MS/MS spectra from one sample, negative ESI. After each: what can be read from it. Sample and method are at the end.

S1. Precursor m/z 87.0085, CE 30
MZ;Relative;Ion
41.003;4;C2HO- (loss of CH2O2)
41.998;2;
43.019;8;C2H3O- (loss of CO2)
44.014;2;
45.993;1;
59.014;1;C2H3O2- (loss of CO)
87.008;100;C3H3O3- (precursor)
Result: Composition C3H3O3-; not identified further. (p = 1.00). Observed at 0.3 min.

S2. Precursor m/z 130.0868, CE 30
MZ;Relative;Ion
55.019;1;
57.034;1;C3H5O- (loss of C3H7NO)
59.014;4;C2H3O2- (loss of C4H9N)
71.014;1;
72.993;2;
73.029;19;C3H5O2- (loss of C3H7N)
84.081;1;
85.029;3;C4H5O2- (loss of C2H7N)
85.066;4;C5H9O- (loss of CH3NO)
86.061;1;
87.045;2;C4H7O2- (loss of C2H5N)
88.040;2;C3H6NO2- (loss of C3H6)
101.024;1;
103.040;1;
113.024;1;
130.087;100;C6H12NO2- (precursor)
Result: Composition C6H12NO2-; not identified further. (p = 1.00). Observed at 0.3 min.

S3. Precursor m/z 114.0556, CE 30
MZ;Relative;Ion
41.998;1;CNO- (loss of C4H8O)
43.019;1;C2H3O- (loss of C3H5NO)
55.019;1;C3H3O- (loss of C2H5NO)
57.034;2;C3H5O- (loss of C2H3NO)
59.014;2;C2H3O2- (loss of C3H5N)
68.050;1;C4H6N- (loss of CH2O2)
69.034;1;C4H5O- (loss of CH3NO)
71.014;2;C3H3O2- (loss of C2H5N)
71.050;2;C4H7O- (loss of HNCO)
85.029;5;C4H5O2- (loss of CH3N)
114.056;100;C5H8NO2- (precursor)
Result: Composition C5H8NO2-; not identified further. Class: Carboxylic acids and derivatives. (p = 1.00). Observed at 0.3 min.

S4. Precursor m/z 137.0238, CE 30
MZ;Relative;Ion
59.014;5;
93.034;100;C6H5O- (loss of CO2)
94.038;3;
137.024;89;C7H5O3- (precursor)
Result: C7H5O3-; most likely C7H6O3 as [M-H]-. No structure assigned. (p = 0.99). Observed at 0.3 min.
Candidates for C7H6O3 [M-H]-, with the chance of each: Salicylic acid, O=C(O)c1ccccc1O, p=0.26 | 4-Hydroxybenzoic acid, O=C(O)c1ccc(O)cc1, p=0.14 | O=C(O)C1=CC(=CO)C=C1, p=0.07 | 3-hydroxybenzoic acid, O=C(O)c1cccc(O)c1, p=0.06 | other, p=0.47

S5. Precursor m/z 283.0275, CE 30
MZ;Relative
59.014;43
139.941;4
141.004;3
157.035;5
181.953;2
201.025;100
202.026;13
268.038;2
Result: No confident match or formula. Observed at 0.3 min.

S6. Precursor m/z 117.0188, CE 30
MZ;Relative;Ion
59.014;27;C2H3O2- (loss of C2H2O2)
71.014;3;
71.050;12;
73.029;100;C3H5O2- (loss of CO2)
74.025;8;
99.009;10;C4H3O3- (loss of H2O)
99.045;4;
99.925;19;
117.019;62;C4H5O4- (precursor)
Result: Composition C4H5O4-; not identified further. (p = 1.00). Observed at 0.3 min.

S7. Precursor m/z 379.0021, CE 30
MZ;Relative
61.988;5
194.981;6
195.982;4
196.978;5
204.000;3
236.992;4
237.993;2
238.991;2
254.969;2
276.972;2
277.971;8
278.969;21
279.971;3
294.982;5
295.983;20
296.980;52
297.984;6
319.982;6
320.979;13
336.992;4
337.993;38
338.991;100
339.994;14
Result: Not annotated. Observed at 0.3 min.

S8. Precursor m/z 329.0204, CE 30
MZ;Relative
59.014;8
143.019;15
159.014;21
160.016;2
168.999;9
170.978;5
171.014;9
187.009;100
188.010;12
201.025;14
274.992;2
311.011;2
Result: Unassigned. Observed at 0.3 min.

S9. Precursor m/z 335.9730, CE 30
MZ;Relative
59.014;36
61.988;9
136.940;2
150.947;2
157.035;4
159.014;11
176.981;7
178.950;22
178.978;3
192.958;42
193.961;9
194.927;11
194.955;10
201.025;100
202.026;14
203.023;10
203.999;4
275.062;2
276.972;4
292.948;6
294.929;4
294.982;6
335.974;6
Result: No annotation. Observed at 0.3 min.

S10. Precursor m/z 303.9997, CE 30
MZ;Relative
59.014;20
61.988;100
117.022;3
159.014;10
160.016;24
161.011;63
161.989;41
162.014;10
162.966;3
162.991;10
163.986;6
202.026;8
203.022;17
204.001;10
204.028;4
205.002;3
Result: No annotation. Observed at 0.3 min.

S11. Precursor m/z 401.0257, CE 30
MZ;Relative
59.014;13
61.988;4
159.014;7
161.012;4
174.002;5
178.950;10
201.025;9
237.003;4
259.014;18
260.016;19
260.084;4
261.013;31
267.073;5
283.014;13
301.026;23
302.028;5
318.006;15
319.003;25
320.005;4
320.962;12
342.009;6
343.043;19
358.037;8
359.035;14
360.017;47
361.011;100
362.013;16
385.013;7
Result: Not annotated. Observed at 0.3 min.

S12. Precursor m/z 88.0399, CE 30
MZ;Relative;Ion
41.003;6;C2HO- (loss of CH5NO)
43.019;59;C2H3O- (loss of CH3NO)
59.014;5;C2H3O2- (loss of CH3N)
60.993;1;
71.014;4;C3H3O2- (loss of NH3)
88.040;100;C3H6NO2- (precursor)
Result: Composition C3H6NO2-; not identified further. May be an in-source fragment. (p = 1.00). Observed at 0.3 min.

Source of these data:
Species: Medicago sativa (alfalfa silage)
MS platform: Thermo Orbitrap Exploris 120
Preparation in this study: Freeze-dried silage extracted with methanol:acetonitrile:water (2:2:1) with internal standards, sonicated. Kinetex C18 UPLC, Orbitrap Exploris 120, positive and negative ESI, data-dependent MS/MS.
Run details: material: alfalfa silage; treatment: Lactiplantibacillus plantarum BX62 inoculation; method: negative mode; sample source: BX62 Silage; chromatography: Reversed phase; Phenomenex Kinetex HILIC (50 x 2.1 mm, 2.6 μm)
Project: Silage-derived flavonoids reprogram rumen microbiota to improve milk fat synthesis via rumen-mammary gland axis
Accession: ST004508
